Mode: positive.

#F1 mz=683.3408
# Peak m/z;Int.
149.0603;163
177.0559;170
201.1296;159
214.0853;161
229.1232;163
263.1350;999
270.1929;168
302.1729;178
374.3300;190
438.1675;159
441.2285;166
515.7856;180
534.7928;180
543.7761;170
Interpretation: Best formula C37H43FN8O4 as [M+H]+; not identified further. Elutes at 262 s.
Annotated peaks: 201.1296 C11H18FO2+; 263.1350 C10H15N8O+

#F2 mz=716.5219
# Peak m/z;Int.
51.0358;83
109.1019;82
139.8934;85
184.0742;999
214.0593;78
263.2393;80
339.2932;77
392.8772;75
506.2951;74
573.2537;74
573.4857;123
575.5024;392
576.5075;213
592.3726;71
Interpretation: Composition C39H75NO8P+; not identified further. Elutes at 554 s.
Annotated peaks: 109.1019 C8H13+; 573.4857 C37H65O4+; 575.5024 C37H67O4+; 576.5075 C33H71NO4P+

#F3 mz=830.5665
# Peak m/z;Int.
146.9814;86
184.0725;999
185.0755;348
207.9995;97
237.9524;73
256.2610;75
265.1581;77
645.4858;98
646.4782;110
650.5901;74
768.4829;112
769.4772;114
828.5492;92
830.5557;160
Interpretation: Composition C48H81NO8P+; not identified further. Class: Glycerophospholipids. Elutes at 586 s.
Annotated peaks: 207.9995 C5H7NO6P+; 650.5901 C44H76NO2+

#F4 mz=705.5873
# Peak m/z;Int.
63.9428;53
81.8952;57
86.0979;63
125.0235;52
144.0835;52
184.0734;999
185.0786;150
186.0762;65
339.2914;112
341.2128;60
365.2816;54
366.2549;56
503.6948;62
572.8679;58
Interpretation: SM 34:0;O2, C39H81N2O6P, [M+H]+; sphingomyelin by its class-specific fragments. Only the total of carbons and double bonds is known. Elutes at 800 s.
Annotated peaks: 125.0235 C6H5O3+

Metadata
Source: Homo sapiens
MS platform: maXis
Preparation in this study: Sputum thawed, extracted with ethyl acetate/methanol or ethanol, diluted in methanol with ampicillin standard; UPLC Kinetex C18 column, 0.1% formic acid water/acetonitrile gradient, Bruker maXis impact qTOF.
Sample metadata: method: C18 reversed-phase, positive ESI, maXis qTOF; material: sputum
Data set: Cross Sectional CF Sputum Samples
MassIVE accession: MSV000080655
